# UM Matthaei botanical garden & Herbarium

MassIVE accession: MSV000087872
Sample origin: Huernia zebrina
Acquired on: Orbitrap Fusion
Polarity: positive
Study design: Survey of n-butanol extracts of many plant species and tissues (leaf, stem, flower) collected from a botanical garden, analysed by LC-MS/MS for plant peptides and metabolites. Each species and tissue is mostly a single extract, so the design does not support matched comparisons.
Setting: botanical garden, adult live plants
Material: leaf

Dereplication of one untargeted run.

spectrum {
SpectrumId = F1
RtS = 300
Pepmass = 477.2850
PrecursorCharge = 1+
#1 81.0705 4 = C6H9+
#2 85.0289 13 = C4H5O2+
#3 85.0653 17 = C5H9O+
#4 127.0391 5
#5 145.0496 4
#6 145.1015 4
#7 157.1014 4
#8 159.1168 7 = C12H15+
#9 171.1167 4
#10 189.1274 4 = C13H17O+
#11 197.1326 5 = C15H17+
#12 209.1325 3
#13 215.1430 21 = C15H19O+
#14 223.1481 10 = C17H19+
#15 229.1585 5 = C16H21O+
#16 239.1797 3
#17 241.1583 5 = C17H21O+
#18 253.1949 7 = C19H25+
#19 279.2106 28 = C21H27+
#20 283.2054 5 = C20H27O+
#21 297.2212 100 = C21H29O+
#22 315.2322 16 = C21H31O2+
}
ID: The ion is C27H41O7+. Likely class: Steroids and steroid derivatives. Estimated probability 1.00.

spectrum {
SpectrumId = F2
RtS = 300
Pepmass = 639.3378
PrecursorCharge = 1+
#1 81.0705 4
#2 85.0289 19 = C4H5O2+
#3 85.0653 9 = C5H9O+
#4 97.0289 4 = C5H5O2+
#5 127.0391 9
#6 131.0855 3
#7 145.0496 15
#8 145.1013 3
#9 157.1012 3
#10 159.1168 7 = C12H15+
#11 163.0601 4
#12 171.1163 2
#13 209.1322 3
#14 215.1431 8 = C15H19O+
#15 217.1586 3
#16 223.1482 7 = C17H19+
#17 251.1797 2
#18 253.1950 5 = C19H25+
#19 255.1747 3
#20 279.2107 26 = C21H27+
#21 297.2212 100 = C21H29O+
#22 315.2317 15 = C21H31O2+
}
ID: The ion is C33H51O12+. Estimated probability 0.94.

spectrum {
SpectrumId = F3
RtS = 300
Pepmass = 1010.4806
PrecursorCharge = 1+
#1 85.0290 20 = C4H5O2+
#2 95.0496 21 = C6H7O+
#3 97.0287 5 = C5H5O2+
#4 97.0652 34 = C6H9O+
#5 113.0600 100 = C6H9O2+
#6 115.0755 7 = C6H11O2+
#7 127.0391 10
#8 145.0495 29
#9 163.0601 15 = C6H11O5+
#10 189.0750 3
#11 239.0911 7 = C12H15O5+
#12 257.1016 11 = C12H17O6+
#13 275.1124 25 = C12H19O7+
#14 281.1897 7 = C20H25O+
#15 299.2004 8 = C20H27O2+
#16 325.1124 13 = C12H21O10+
#17 327.1960 3
#18 345.2062 5 = C21H29O4+
}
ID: Ion C46H76NO23+, likely [M+NH4]+ of C46H72O23; structure open. Likely class: Steroids and steroid derivatives. Estimated probability 0.95.

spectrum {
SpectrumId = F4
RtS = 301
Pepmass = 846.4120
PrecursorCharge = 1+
#1 69.0342 9 = C4H5O+
#2 85.0290 15 = C4H5O2+
#3 85.0654 3
#4 95.0496 27 = C6H7O+
#5 97.0287 5 = C5H5O2+
#6 97.0652 41 = C6H9O+
#7 113.0600 95 = C6H9O2+
#8 115.0754 7 = C6H11O2+
#9 127.0393 8
#10 145.0495 25
#11 163.0604 8 = C6H11O5+
#12 189.0763 3
#13 197.1320 3
#14 239.0908 6 = C12H15O5+
#15 257.1023 9 = C12H17O6+
#16 261.1637 8 = C20H21+
#17 275.1128 15 = C12H19O7+
#18 279.1744 100 = C20H23O+
#19 281.1900 32 = C20H25O+
#20 299.2003 5 = C20H27O2+
#21 325.1140 5 = C12H21O10+
#22 325.1796 83 = C21H25O3+
}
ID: Ion C40H64NO18+, likely [M+NH4]+ of C40H60O18; structure open. Estimated probability 0.96.

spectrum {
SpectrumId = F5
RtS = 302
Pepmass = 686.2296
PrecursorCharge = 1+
#1 85.0289 10 = C4H5O2+
#2 97.0288 3
#3 109.0290 2
#4 127.0394 5
#5 145.0494 3
#6 146.0600 37 = C9H8NO+
#7 164.0707 37 = C9H10NO2+
#8 167.0342 11 = C8H7O4+
#9 182.0819 3
#10 199.0609 3
#11 290.1019 15 = C15H16NO5+
#12 308.1127 100 = C15H18NO6+
#13 326.1237 32 = C15H20NO7+
#14 434.1464 3
#15 470.1683 10 = C21H28NO11+
#16 488.1748 4
#17 506.1651 9 = C24H28NO11+
#18 524.1760 4
#19 668.2194 4
#20 686.2282 7 = C30H40NO17+ (precursor)
}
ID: The ion is C30H40NO17+. Estimated probability 0.96.

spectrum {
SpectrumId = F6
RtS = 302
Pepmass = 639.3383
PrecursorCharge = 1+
#1 85.0290 24 = C4H5O2+
#2 85.0653 10 = C5H9O+
#3 97.0290 9 = C5H5O2+
#4 97.0646 3
#5 121.1014 4
#6 127.0389 12
#7 134.1278 4
#8 145.0495 18
#9 159.1174 5 = C12H15+
#10 191.0702 10 = C11H11O3+
#11 202.1858 4
#12 207.0647 7 = C11H11O4+
#13 209.1331 4 = C16H17+
#14 215.1429 7 = C15H19O+
#15 223.1481 6 = C17H19+
#16 253.1944 7 = C19H25+
#17 279.2105 22 = C21H27+
#18 297.2214 100 = C21H29O+
#19 315.2318 27 = C21H31O2+
#20 327.1855 4
#21 452.8739 4
#22 462.1437 5
}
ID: The ion is C33H51O12+. Likely class: Steroids and steroid derivatives. Estimated probability 0.94.

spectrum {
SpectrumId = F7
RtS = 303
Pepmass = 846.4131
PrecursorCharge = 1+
#1 67.0550 2
#2 69.0342 11 = C4H5O+
#3 85.0290 15 = C4H5O2+
#4 95.0496 28 = C6H7O+
#5 97.0288 4
#6 97.0652 38 = C6H9O+
#7 113.0600 100 = C6H9O2+
#8 115.0756 6 = C6H11O2+
#9 127.0392 9
#10 145.0496 25
#11 163.0601 9 = C6H11O5+
#12 189.0756 2
#13 195.0648 2
#14 221.0808 2
#15 239.0913 8 = C12H15O5+
#16 257.1019 10 = C12H17O6+
#17 275.1125 14 = C12H19O7+
#18 325.1133 5 = C12H21O10+
}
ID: Ion C40H64NO18+, likely [M+NH4]+ of C40H60O18; structure open. Estimated probability 0.98.

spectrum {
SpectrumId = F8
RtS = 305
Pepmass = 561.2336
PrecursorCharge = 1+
#1 95.0860 3
#2 97.0288 7 = C5H5O2+
#3 105.0703 2
#4 107.0858 3
#5 109.0285 3
#6 119.0858 2
#7 127.0389 4
#8 137.0962 12 = C9H13O+
#9 147.1169 2
#10 161.1324 2
#11 189.1275 5 = C13H17O+
#12 193.0495 100 = C10H9O4+
#13 207.0652 4
#14 207.1378 23 = C13H19O2+
#15 211.0600 3
#16 229.0705 4 = C10H13O6+
#17 337.0908 7 = C16H17O8+
#18 355.1027 3
}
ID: The ion is C29H37O11+. Estimated probability 1.00.

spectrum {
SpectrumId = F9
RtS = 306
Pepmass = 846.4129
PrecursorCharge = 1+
#1 67.0549 3
#2 69.0342 13 = C4H5O+
#3 85.0289 13 = C4H5O2+
#4 95.0496 28 = C6H7O+
#5 97.0290 3
#6 97.0652 34 = C6H9O+
#7 113.0599 100 = C6H9O2+
#8 115.0756 6 = C6H11O2+
#9 127.0390 7
#10 145.0495 24
#11 145.0858 5 = C7H13O3+
#12 163.0600 10 = C6H11O5+
#13 189.0761 3
#14 239.0910 8 = C12H15O5+
#15 257.1020 10 = C12H17O6+
#16 275.1123 17 = C12H19O7+
#17 279.1744 3
#18 281.1898 5 = C20H25O+
#19 297.1847 8 = C20H25O2+
#20 325.1141 7 = C12H21O10+
#21 325.1786 4
#22 343.1902 9 = C21H27O4+
}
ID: Ion C40H64NO18+, likely [M+NH4]+ of C40H60O18; structure open. Estimated probability 0.98.

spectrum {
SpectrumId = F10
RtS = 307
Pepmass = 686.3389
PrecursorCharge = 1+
#1 85.0290 12 = C4H5O2+
#2 97.0288 3
#3 127.0391 6
#4 145.0496 12
#5 163.0600 5 = C6H11O5+
#6 199.1116 2
#7 263.1796 5 = C20H23+
#8 281.1899 100 = C20H25O+
#9 283.2054 15 = C20H27O+
#10 299.2004 42 = C20H27O2+
#11 309.1846 17 = C21H25O2+
#12 327.1952 42 = C21H27O3+
#13 345.2057 8 = C21H29O4+
}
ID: Ion C33H52NO14+, likely [M+NH4]+ of C33H48O14; structure open. Estimated probability 0.98.

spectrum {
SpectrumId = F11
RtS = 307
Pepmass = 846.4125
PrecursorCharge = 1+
#1 67.0549 3
#2 69.0342 11 = C4H5O+
#3 85.0289 15 = C4H5O2+
#4 95.0496 26 = C6H7O+
#5 97.0652 36 = C6H9O+
#6 113.0600 100 = C6H9O2+
#7 115.0756 6 = C6H11O2+
#8 127.0393 11
#9 145.0494 19
#10 145.0860 6 = C7H13O3+
#11 163.0605 11 = C6H11O5+
#12 189.0762 3
#13 195.0648 3
#14 239.0917 7 = C12H15O5+
#15 257.1022 10 = C12H17O6+
#16 275.1125 15 = C12H19O7+
#17 279.1747 7 = C20H23O+
#18 281.1901 6 = C20H25O+
#19 297.1853 7 = C20H25O2+
#20 325.1128 7 = C12H21O10+
#21 325.1803 2
#22 343.1897 7 = C21H27O4+
}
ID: Ion C40H64NO18+, likely [M+NH4]+ of C40H60O18; structure open. Estimated probability 0.98.

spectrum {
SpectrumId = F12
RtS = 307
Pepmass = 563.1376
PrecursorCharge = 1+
#1 189.0158 26 = C8H6NaO4+
#2 379.0997 96 = C16H20NaO9+
#3 545.1264 100 = C24H26NaO13+ (loss of H2O)
#4 563.1368 42 = C24H28NaO14+ (precursor)
}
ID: Ion C24H28NaO14+, likely [M+Na]+ of C24H28O14; structure open. Estimated probability 0.99.

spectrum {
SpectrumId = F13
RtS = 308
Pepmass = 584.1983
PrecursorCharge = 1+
#1 97.0289 5 = C5H5O2+
#2 127.0387 5
#3 181.0495 100 = C9H9O4+
#4 193.0496 96 = C10H9O4+
#5 211.0602 3
#6 213.0758 43 = C10H13O5+
#7 229.0699 3
#8 337.0918 8 = C16H17O8+
}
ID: Ion C26H34NO14+, likely [M+NH4]+ of C26H30O14; structure open. Estimated probability 0.97.

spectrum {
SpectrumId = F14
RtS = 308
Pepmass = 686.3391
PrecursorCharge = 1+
#1 66.0375 2
#2 85.0290 14 = C4H5O2+
#3 97.0291 2
#4 97.0653 3
#5 113.0599 5 = C6H9O2+
#6 127.0392 7
#7 134.8574 2
#8 145.0495 14
#9 163.0598 5 = C6H11O5+
#10 169.9931 2
#11 170.9283 2
#12 207.0633 3
#13 263.1799 5 = C20H23+
#14 281.1899 100 = C20H25O+
#15 283.2040 16
#16 299.2007 54 = C20H27O2+
#17 301.2160 4 = C20H29O2+
#18 309.1842 16 = C21H25O2+
#19 327.1958 39 = C21H27O3+
#20 345.2058 7 = C21H29O4+
#21 562.4229 2
}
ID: Ion C33H52NO14+, likely [M+NH4]+ of C33H48O14; structure open. Estimated probability 0.97.

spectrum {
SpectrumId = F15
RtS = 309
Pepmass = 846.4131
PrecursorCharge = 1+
#1 67.0549 3
#2 69.0342 10 = C4H5O+
#3 85.0290 16 = C4H5O2+
#4 95.0496 28 = C6H7O+
#5 97.0289 4 = C5H5O2+
#6 97.0652 40 = C6H9O+
#7 113.0600 100 = C6H9O2+
#8 115.0757 5 = C6H11O2+
#9 127.0390 8
#10 145.0496 24
#11 163.0603 10 = C6H11O5+
#12 239.0912 6 = C12H15O5+
#13 257.1017 8 = C12H17O6+
#14 261.1628 3
#15 275.1122 14 = C12H19O7+
#16 279.1743 52 = C20H23O+
#17 281.1901 17 = C20H25O+
#18 297.1856 6 = C20H25O2+
#19 299.2005 4
#20 315.1944 3
#21 325.1128 5 = C12H21O10+
#22 325.1797 39 = C21H25O3+
}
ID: Ion C40H64NO18+, likely [M+NH4]+ of C40H60O18; structure open. Estimated probability 0.98.

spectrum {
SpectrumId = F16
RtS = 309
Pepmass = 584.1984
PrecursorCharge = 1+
#1 97.0286 4 = C5H5O2+
#2 116.9539 3
#3 127.0394 6
#4 147.0438 2
#5 181.0495 100 = C9H9O4+
#6 193.0495 98 = C10H9O4+
#7 211.0598 5 = C10H11O5+
#8 213.0759 43 = C10H13O5+
#9 229.0723 5
#10 337.0926 10 = C16H17O8+
#11 384.0005 2
#12 436.9016 3
}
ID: Ion C26H34NO14+, likely [M+NH4]+ of C26H30O14; structure open. Estimated probability 0.97.

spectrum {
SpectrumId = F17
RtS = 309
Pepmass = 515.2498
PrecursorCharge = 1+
#1 69.0342 2
#2 85.0290 8 = C4H5O2+
#3 103.0394 8
#4 107.0860 6 = C8H11+
#5 109.0287 3 = C6H5O2+
#6 121.1014 2 = C9H13+
#7 127.0392 16
#8 133.1013 58 = C10H13+
#9 135.0803 4 = C9H11O+
#10 137.0961 30 = C9H13O+
#11 145.0494 13
#12 149.1326 6 = C11H17+
#13 163.0600 10
#14 163.1113 3 = C11H15O+
#15 163.1477 3 = C12H19+
#16 173.1322 5 = C13H17+
#17 187.0596 3
#18 191.1067 3
#19 191.1430 100 = C13H19O+
#20 209.1536 7 = C13H21O2+
#21 497.1023 2
}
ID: Level 3: related to the [M+H]+ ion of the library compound, CC1=C(C=CC(C)OC2OC(CO)C(O)C(O)C2OC2OCC(O)(CO)C2O)C(C)(C)CC(=O)C1, with +C (+12.0000 Da). Likely C25H38O11, observed as [M+H]+. Treat the relationship as a lead only.

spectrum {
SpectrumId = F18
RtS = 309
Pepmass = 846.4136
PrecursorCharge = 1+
#1 67.0550 3
#2 69.0342 9 = C4H5O+
#3 85.0290 15 = C4H5O2+
#4 95.0496 27 = C6H7O+
#5 97.0290 4
#6 97.0652 39 = C6H9O+
#7 113.0600 100 = C6H9O2+
#8 115.0755 5 = C6H11O2+
#9 127.0392 7
#10 145.0496 24
#11 163.0601 9 = C6H11O5+
#12 239.0916 8 = C12H15O5+
#13 257.1017 10 = C12H17O6+
#14 275.1125 12 = C12H19O7+
#15 279.1743 42 = C20H23O+
#16 281.1898 14 = C20H25O+
#17 297.1846 6 = C20H25O2+
#18 299.2009 3
#19 315.1964 3
#20 325.1184 6
#21 325.1796 35 = C21H25O3+
#22 343.1902 3
}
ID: Ion C40H64NO18+, likely [M+NH4]+ of C40H60O18; structure open. Estimated probability 0.98.

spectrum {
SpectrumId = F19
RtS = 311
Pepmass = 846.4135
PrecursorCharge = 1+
#1 67.0549 3
#2 69.0342 12 = C4H5O+
#3 85.0289 13 = C4H5O2+
#4 95.0496 27 = C6H7O+
#5 97.0289 3
#6 97.0652 33 = C6H9O+
#7 113.0600 100 = C6H9O2+
#8 115.0755 6 = C6H11O2+
#9 127.0391 7
#10 145.0495 21
#11 145.0859 5 = C7H13O3+
#12 163.0601 9 = C6H11O5+
#13 189.0758 2
#14 239.0914 7 = C12H15O5+
#15 257.1018 10 = C12H17O6+
#16 275.1124 16 = C12H19O7+
#17 279.1743 5 = C20H23O+
#18 281.1899 4
#19 297.1848 10 = C20H25O2+
#20 325.1135 7 = C12H21O10+
#21 325.1790 6 = C21H25O3+
#22 343.1904 7 = C21H27O4+
}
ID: Ion C40H64NO18+, likely [M+NH4]+ of C40H60O18; structure open. Estimated probability 0.98.

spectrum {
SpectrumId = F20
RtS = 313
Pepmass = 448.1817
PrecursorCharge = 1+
#1 57.0706 66 = C4H9+
#2 61.0530 5
#3 69.0342 6 = C4H5O+
#4 81.0340 6 = C5H5O+
#5 84.9525 5
#6 85.0290 18 = C4H5O2+
#7 85.0652 32 = C5H9O+
#8 97.0289 21 = C5H5O2+
#9 99.0442 8 = C5H7O2+
#10 103.0760 8 = C5H11O2+
#11 109.0288 12 = C6H5O2+
#12 127.0390 45
#13 132.8580 5
#14 145.0496 22
#15 160.1214 5
#16 167.0343 10 = C8H7O4+
#17 185.0448 10 = C8H9O5+
#18 229.1069 100 = C11H17O5+
#19 247.1170 42 = C11H19O6+
}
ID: Ion C19H30NO11+, likely [M+NH4]+ of C19H26O11; structure open. Estimated probability 1.00.

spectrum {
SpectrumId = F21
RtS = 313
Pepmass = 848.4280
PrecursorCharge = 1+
#1 69.0342 8 = C4H5O+
#2 85.0290 12 = C4H5O2+
#3 95.0496 25 = C6H7O+
#4 97.0651 40 = C6H9O+
#5 113.0600 100 = C6H9O2+
#6 115.0754 5 = C6H11O2+
#7 127.0391 7
#8 145.0492 22
#9 163.0599 12 = C6H11O5+
#10 239.0907 8 = C12H15O5+
#11 257.1022 10 = C12H17O6+
#12 275.1118 15 = C12H19O7+
#13 281.1898 11 = C20H25O+
#14 283.2050 3
#15 299.2010 21 = C20H27O2+
#16 325.1130 4
#17 327.1944 6 = C21H27O3+
#18 345.2057 10 = C21H29O4+
#19 539.6454 3
#20 544.8096 2
#21 699.0726 3
#22 716.2066 3
}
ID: Ion C40H66NO18+, likely [M+NH4]+ of C40H62O18; structure open. Estimated probability 0.99.

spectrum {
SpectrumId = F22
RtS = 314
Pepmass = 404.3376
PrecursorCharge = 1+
#1 60.0452 25 = C2H6NO+
#2 74.0608 3
#3 116.1073 84 = C6H14NO+
#4 214.1334 3
#5 278.2470 5
#6 296.2573 7
#7 314.2677 3
#8 332.2797 4 = C18H38NO4+ (loss of C4H8O)
#9 368.3158 6 = C22H42NO3+ (loss of 2 H2O)
#10 386.3280 15 = C22H44NO4+ (loss of H2O)
#11 404.3369 100 = C22H46NO5+ (precursor)
}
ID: Ion C22H46NO5+, likely [M+H]+ of C22H45NO5; structure open. Estimated probability 0.95.

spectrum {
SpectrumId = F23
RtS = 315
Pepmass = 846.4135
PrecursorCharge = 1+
#1 67.0549 3
#2 69.0342 10 = C4H5O+
#3 85.0289 15 = C4H5O2+
#4 85.0653 3
#5 95.0496 30 = C6H7O+
#6 97.0289 4 = C5H5O2+
#7 97.0652 39 = C6H9O+
#8 113.0600 100 = C6H9O2+
#9 115.0756 6 = C6H11O2+
#10 127.0391 8
#11 145.0495 24
#12 163.0601 9 = C6H11O5+
#13 189.0756 2
#14 197.1324 3
#15 239.0912 8 = C12H15O5+
#16 257.1019 10 = C12H17O6+
#17 261.1637 5 = C20H21+
#18 275.1124 13 = C12H19O7+
#19 279.1742 83 = C20H23O+
#20 281.1898 21 = C20H25O+
#21 325.1134 5 = C12H21O10+
#22 325.1795 62 = C21H25O3+
}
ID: Ion C40H64NO18+, likely [M+NH4]+ of C40H60O18; structure open. Estimated probability 0.97.

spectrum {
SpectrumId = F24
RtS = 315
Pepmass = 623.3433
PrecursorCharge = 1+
#1 57.0344 4 = C3H5O+
#2 71.0498 21 = C4H7O+
#3 81.0707 5 = C6H9+
#4 85.0290 45 = C4H5O2+
#5 85.0656 11 = C5H9O+
#6 97.0291 2
#7 129.0549 23 = C6H9O3+
#8 145.0496 3
#9 147.0651 9 = C6H11O4+
#10 159.1172 6 = C12H15+
#11 173.1316 3
#12 187.1120 2
#13 197.1336 4
#14 215.1439 7 = C15H19O+
#15 223.1483 6 = C17H19+
#16 279.2110 15 = C21H27+
#17 281.2266 4
#18 283.2072 6 = C20H27O+
#19 297.2214 100 = C21H29O+
#20 315.2318 11 = C21H31O2+
#21 408.4666 3
#22 472.1674 3
}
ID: The ion is C33H51O11+. Estimated probability 0.98.

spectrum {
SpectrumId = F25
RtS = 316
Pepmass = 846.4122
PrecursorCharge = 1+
#1 67.0551 2
#2 69.0341 7 = C4H5O+
#3 85.0290 18 = C4H5O2+
#4 95.0496 28 = C6H7O+
#5 97.0289 3
#6 97.0652 39 = C6H9O+
#7 113.0600 100 = C6H9O2+
#8 115.0757 5 = C6H11O2+
#9 127.0392 9
#10 145.0496 24
#11 163.0601 11 = C6H11O5+
#12 221.0809 2
#13 239.0911 6 = C12H15O5+
#14 257.1020 10 = C12H17O6+
#15 261.1635 3
#16 275.1123 15 = C12H19O7+
#17 279.1743 52 = C20H23O+
#18 281.1898 15 = C20H25O+
#19 297.1844 2
#20 325.1172 6
#21 325.1795 39 = C21H25O3+
#22 343.1904 5 = C21H27O4+
}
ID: Ion C40H64NO18+, likely [M+NH4]+ of C40H60O18; structure open. Estimated probability 0.98.
